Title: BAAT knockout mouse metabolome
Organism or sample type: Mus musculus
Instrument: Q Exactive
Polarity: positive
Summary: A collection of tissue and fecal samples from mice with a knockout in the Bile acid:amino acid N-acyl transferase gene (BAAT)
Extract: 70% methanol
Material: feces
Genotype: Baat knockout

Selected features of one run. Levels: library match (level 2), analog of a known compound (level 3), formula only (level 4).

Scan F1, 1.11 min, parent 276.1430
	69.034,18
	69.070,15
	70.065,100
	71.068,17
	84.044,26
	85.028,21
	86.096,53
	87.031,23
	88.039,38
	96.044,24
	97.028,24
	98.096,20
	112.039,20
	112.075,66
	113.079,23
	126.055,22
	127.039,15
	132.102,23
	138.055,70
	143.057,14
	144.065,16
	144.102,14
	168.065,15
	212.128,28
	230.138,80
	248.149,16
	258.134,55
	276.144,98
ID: Ion formula C12H22NO6+; adduct and structure open. Class: Carboxylic acids and derivatives.
Fragment ions: 69.034 = C4H5O+; 69.070 = C5H9+; 70.065 = C4H8N+; 84.044 = C4H6NO+ (loss of C8H16O5); 85.028 = C4H5O2+ (loss of C8H17NO4); 86.096 = C5H12N+ (loss of C7H10O6); 88.039 = C3H6NO2+ (loss of C9H16O4); 96.044 = C5H6NO+ (loss of C7H16O5); 97.028 = C5H5O2+ (loss of C7H17NO4); 98.096 = C6H12N+ (loss of C6H10O6); 112.039 = C5H6NO2+ (loss of C7H16O4); 112.075 = C6H10NO+ (loss of C6H12O5); 126.055 = C6H8NO2+ (loss of C6H14O4); 127.039 = C6H7O3+ (loss of C6H15NO3); 132.102 = C6H14NO2+ (loss of C6H8O4); 138.055 = C7H8NO2+ (loss of C5H14O4); 144.065 = C6H10NO3+ (loss of C6H12O3); 144.102 = C7H14NO2+ (loss of C5H8O4); 212.128 = C11H18NO3+ (loss of CH2O2 + H2O); 230.138 = C11H20NO4+ (loss of CH2O2); 248.149 = C11H22NO5+ (loss of CO); 258.134 = C12H20NO5+ (loss of H2O); 276.144 = precursor

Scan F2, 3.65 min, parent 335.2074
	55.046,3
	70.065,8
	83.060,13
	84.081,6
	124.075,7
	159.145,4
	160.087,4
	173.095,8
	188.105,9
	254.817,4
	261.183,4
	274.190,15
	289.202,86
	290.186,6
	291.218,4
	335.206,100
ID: Formula C17H26N4O3 ([M+H]+), rings plus double bonds: 7. No structure assigned.
Fragment ions: 70.065 = C4H8N+; 83.060 = C4H7N2+; 84.081 = C5H10N+; 124.075 = C7H10NO+; 160.087 = C9H10N3+ (loss of C8H17NO3); 274.190 = C16H24N3O+ (loss of CH3NO2); 289.202 = C16H25N4O+ (loss of CH2O2); 290.186 = C16H24N3O2+ (loss of CH3NO); 291.218 = C16H27N4O+ (loss of CO2); 335.206 = precursor

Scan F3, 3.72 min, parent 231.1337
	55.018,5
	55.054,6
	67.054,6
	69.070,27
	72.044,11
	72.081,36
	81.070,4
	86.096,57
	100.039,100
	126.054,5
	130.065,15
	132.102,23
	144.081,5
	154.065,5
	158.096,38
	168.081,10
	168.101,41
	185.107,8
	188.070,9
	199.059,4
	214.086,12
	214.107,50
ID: Likely formula C10H18N2O4 ([M+H]+, ion C10H19N2O4+). Class: Carboxylic acids and derivatives.
Fragment ions: 55.018 = C3H3O+ (loss of C7H16N2O3); 55.054 = C4H7+ (loss of C6H12N2O4); 67.054 = C5H7+ (loss of C5H12N2O4); 69.070 = C5H9+ (loss of C5H10N2O4); 72.044 = C3H6NO+ (loss of C7H13NO3); 72.081 = C4H10N+ (loss of C6H9NO4); 86.096 = C5H12N+ (loss of C5H7NO4); 100.039 = C4H6NO2+ (loss of C6H13NO2); 126.054 = C6H8NO2+ (loss of C4H11NO2); 130.065 = C9H8N+ (loss of CH11NO4); 132.102 = C6H14NO2+ (loss of C4H5NO2); 168.101 = C9H14NO2+ (loss of CH5NO2); 214.107 = C10H16NO4+ (loss of NH3)
Possible structures for C10H18N2O4 [M+H]+ (probability): CCC(C)C(NC(=O)CCC(N)=O)C(=O)O (in silico) (9%); CC(C)CC(NC(=O)CCC(N)=O)C(=O)O (in silico) (7%); not listed (84%)

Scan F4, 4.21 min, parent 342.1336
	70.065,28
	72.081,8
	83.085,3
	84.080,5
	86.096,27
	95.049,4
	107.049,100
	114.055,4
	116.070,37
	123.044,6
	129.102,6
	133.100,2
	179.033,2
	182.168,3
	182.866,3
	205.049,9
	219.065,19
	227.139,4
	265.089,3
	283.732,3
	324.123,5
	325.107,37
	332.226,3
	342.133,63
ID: Ion formula probably C19H20NO5+.
Fragment ions: 70.065 = C4H8N+; 72.081 = C4H10N+; 84.080 = C5H10N+; 86.096 = C5H12N+; 107.049 = C7H7O+; 116.070 = C5H10NO2+; 123.044 = C7H7O2+; 205.049 = C11H9O4+ (loss of C8H11NO); 219.065 = C12H11O4+ (loss of C7H9NO); 324.123 = C19H18NO4+ (loss of H2O); 325.107 = C19H17O5+ (loss of NH3); 342.133 = precursor

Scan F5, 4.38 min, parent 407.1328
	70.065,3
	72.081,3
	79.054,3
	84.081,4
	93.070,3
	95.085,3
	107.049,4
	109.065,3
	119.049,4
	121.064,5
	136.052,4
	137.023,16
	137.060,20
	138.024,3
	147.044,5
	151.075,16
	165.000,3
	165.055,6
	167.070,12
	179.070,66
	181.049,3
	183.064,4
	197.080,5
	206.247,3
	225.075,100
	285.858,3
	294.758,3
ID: Ion formula probably C20H23O9+.
Fragment ions: 119.049 = C8H7O+; 121.064 = C8H9O+; 137.023 = C7H5O3+; 137.060 = C8H9O2+; 147.044 = C9H7O2+; 151.075 = C9H11O2+; 165.055 = C9H9O3+; 167.070 = C9H11O3+; 179.070 = C10H11O3+; 197.080 = C10H13O4+; 225.075 = C11H13O5+ (loss of C9H10O4)

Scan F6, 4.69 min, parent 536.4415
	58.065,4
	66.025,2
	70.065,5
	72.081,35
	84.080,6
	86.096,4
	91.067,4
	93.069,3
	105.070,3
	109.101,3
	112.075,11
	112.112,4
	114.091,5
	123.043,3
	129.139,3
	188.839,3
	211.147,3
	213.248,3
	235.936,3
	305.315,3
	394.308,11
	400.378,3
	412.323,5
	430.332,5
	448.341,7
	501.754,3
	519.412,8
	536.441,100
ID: Likely formula C31H57N3O4 ([M+H]+, ion C31H58N3O4+). Class: Steroids and steroid derivatives.
Fragment ions: 58.065 = C3H8N+; 70.065 = C4H8N+; 72.081 = C4H10N+; 84.080 = C5H10N+; 86.096 = C5H12N+; 93.069 = C7H9+; 105.070 = C8H9+; 109.101 = C8H13+; 112.075 = C6H10NO+; 112.112 = C7H14N+; 114.091 = C6H12NO+; 123.043 = C7H7O2+; 129.139 = C7H17N2+; 211.147 = C16H19+; 394.308 = C24H42O4+•; 400.378 = C24H50NO3+ (loss of C7H8N2O); 448.341 = C27H46NO4+ (loss of C4H12N2); 536.441 = precursor
Possible structures for C31H57N3O4 [M+H]+ (probability): CC(CCC(=O)NCCCNCCCCN)C1CCC2C3C(O)C(O)C4CC(O)CCC4(C)C3CCC12C (in silico) (10%); CC(CCC(=O)NCCCNCCCCN)C1C(O)CC2C3C(O)CC4CC(O)CCC4(C)C3CCC21C (in silico) (4%); Spermidine-CA, CC(CCC(=O)NCCCNCCCCN)C1CCC2C3C(O)CC4CC(O)CCC4(C)C3CC(O)C12C (in silico) (4%); not listed (82%)

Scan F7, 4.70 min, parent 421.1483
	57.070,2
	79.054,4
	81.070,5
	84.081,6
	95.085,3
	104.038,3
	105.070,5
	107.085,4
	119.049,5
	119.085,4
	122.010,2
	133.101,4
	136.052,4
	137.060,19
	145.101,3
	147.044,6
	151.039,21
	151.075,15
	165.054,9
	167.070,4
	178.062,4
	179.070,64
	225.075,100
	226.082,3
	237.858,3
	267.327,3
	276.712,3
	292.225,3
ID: Ion formula C21H25O9+; adduct and structure open.
Fragment ions: 81.070 = C6H9+; 105.070 = C8H9+; 107.085 = C8H11+; 119.049 = C8H7O+; 119.085 = C9H11+; 137.060 = C8H9O2+; 147.044 = C9H7O2+; 151.039 = C8H7O3+; 151.075 = C9H11O2+; 165.054 = C9H9O3+; 179.070 = C10H11O3+; 225.075 = C11H13O5+ (loss of C10H12O4)

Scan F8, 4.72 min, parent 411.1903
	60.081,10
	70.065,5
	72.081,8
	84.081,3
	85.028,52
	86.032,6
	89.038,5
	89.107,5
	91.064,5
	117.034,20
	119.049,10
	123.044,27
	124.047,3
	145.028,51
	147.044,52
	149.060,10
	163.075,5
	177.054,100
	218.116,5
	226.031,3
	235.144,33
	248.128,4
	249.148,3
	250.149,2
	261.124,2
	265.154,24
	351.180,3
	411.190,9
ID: Likely formula C23H26N2O5 ([M+H]+, ion C23H27N2O5+). Class: Cinnamic acids and derivatives.
Fragment ions: 60.081 = C3H10N+; 70.065 = C4H8N+; 72.081 = C4H10N+; 85.028 = C4H5O2+; 89.038 = C7H5+; 89.107 = C4H13N2+; 117.034 = C8H5O+; 119.049 = C8H7O+; 123.044 = C7H7O2+; 145.028 = C9H5O2+; 147.044 = C9H7O2+; 149.060 = C9H9O2+; 163.075 = C10H11O2+; 177.054 = C10H9O3+; 218.116 = C13H16NO2+ (loss of C10H11NO3); 235.144 = C13H19N2O2+ (loss of C10H8O3); 265.154 = C14H21N2O3+ (loss of C9H6O2); 411.190 = precursor
Possible structures for C23H26N2O5 [M+H]+ (probability): COc1cc(C=CC(=O)NCCCCNC(=O)C=Cc2ccc(O)cc2)ccc1O (46%); Coumaroyl feruloylputrescine, COc1cc(C=CC(=O)N(CCCCN)C(=O)C=Cc2ccc(O)cc2)ccc1O (7%); not listed (47%)

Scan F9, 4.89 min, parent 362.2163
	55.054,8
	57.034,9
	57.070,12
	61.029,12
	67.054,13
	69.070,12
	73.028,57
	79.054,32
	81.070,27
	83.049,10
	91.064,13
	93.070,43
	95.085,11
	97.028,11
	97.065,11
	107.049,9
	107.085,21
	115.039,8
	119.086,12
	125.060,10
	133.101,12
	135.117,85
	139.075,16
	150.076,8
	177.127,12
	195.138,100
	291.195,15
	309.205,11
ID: Likely formula C17H28O7 ([M+NH4]+, ion C17H32NO7+).
Fragment ions: 55.054 = C4H7+; 57.034 = C3H5O+; 57.070 = C4H9+; 61.029 = C2H5O2+; 67.054 = C5H7+; 69.070 = C5H9+; 73.028 = C3H5O2+; 79.054 = C6H7+; 81.070 = C6H9+; 83.049 = C5H7O+; 93.070 = C7H9+; 95.085 = C7H11+; 97.028 = C5H5O2+; 97.065 = C6H9O+; 107.049 = C7H7O+; 107.085 = C8H11+; 115.039 = C5H7O3+; 119.086 = C9H11+; 125.060 = C7H9O2+; 133.101 = C10H13+; 135.117 = C10H15+; 139.075 = C8H11O2+; 150.076 = C5H12NO4+; 177.127 = C12H17O+ (loss of C5H15NO6); 195.138 = C12H19O2+ (loss of C5H13NO5)
Possible structures for C17H28O7 [M+NH4]+ (probability): CCC=CCC1C(CC(=O)O)CCC1OC1OCC(O)C(O)C1O (in silico) (12%); not listed (88%)

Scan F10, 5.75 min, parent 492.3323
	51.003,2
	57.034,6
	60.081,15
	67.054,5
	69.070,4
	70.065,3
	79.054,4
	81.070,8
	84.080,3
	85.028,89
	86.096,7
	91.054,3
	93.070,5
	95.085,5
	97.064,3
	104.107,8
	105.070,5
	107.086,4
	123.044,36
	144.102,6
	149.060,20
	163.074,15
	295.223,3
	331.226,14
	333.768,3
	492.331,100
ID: Likely formula C28H45NO6 ([M+H]+, ion C28H46NO6+). Class: Fatty Acyls.
Fragment ions: 57.034 = C3H5O+; 60.081 = C3H10N+; 67.054 = C5H7+; 69.070 = C5H9+; 79.054 = C6H7+; 81.070 = C6H9+; 85.028 = C4H5O2+; 86.096 = C5H12N+; 93.070 = C7H9+; 95.085 = C7H11+; 104.107 = C5H14NO+; 105.070 = C8H9+; 123.044 = C7H7O2+; 144.102 = C7H14NO2+; 149.060 = C9H9O2+; 163.074 = C10H11O2+; 331.226 = C21H31O3+ (loss of C7H15NO3); 492.331 = precursor
Possible structures for C28H45NO6 [M+H]+ (probability): C[N+](C)(C)CC(CC(=O)[O-])OC(=O)CCCCCC=CCCCCCCCc1cc(O)cc(O)c1 (in silico) (18%); not listed (82%)

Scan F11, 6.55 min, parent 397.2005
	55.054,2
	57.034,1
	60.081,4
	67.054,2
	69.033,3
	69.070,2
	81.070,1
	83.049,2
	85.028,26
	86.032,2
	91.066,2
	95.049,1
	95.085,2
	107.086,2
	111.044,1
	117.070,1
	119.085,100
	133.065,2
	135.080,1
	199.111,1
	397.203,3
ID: Ion formula C24H29O5+; adduct and structure open.
Fragment ions: 85.028 = C4H5O2+; 119.085 = C9H11+; 397.203 = precursor
Possible structures for C24H30O6 [M+H-H2O]+ (probability): Dimethyldibenzylidene sorbitol, Cc1ccc(C2OC3COC(c4ccc(C)c(C)c4)OC3C(C(O)CO)O2)cc1C (21%); Cc1ccc(C)c(C2OC3COC(c4cc(C)ccc4C)OC3C(C(O)CO)O2)c1 (7%); not listed (72%)

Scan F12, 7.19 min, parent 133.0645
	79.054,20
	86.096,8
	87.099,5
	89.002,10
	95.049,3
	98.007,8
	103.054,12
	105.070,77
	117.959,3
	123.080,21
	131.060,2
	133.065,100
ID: [M+H-H2O]+, C9H10O2, c1(C(=O)O)ccc(C)c(C)c1, 3,4-Dimethylbenzoic acid [level 2]. Compound class: Benzenoids / Benzene and substituted derivatives.
Fragment ions: 79.054 = C6H7+ (loss of C3H2O); 95.049 = C6H7O+ (loss of C3H2); 103.054 = C8H7+ (loss of CH2O); 105.070 = C8H9+ (loss of CO)

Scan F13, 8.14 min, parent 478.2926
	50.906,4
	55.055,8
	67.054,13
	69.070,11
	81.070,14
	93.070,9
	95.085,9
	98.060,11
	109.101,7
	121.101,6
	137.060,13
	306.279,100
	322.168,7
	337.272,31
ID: Lipid: LPE 18:2 (C23H44NO7P, [M+H]+).
Fragment ions: 55.055 = C4H7+; 67.054 = C5H7+; 69.070 = C5H9+; 81.070 = C6H9+; 93.070 = C7H9+; 95.085 = C7H11+; 98.060 = C5H8NO+; 109.101 = C8H13+; 121.101 = C9H13+; 137.060 = C8H9O2+; 306.279 = C20H36NO+ (loss of C3H9O6P); 337.272 = C21H37O3+ (loss of C2H8NO4P)
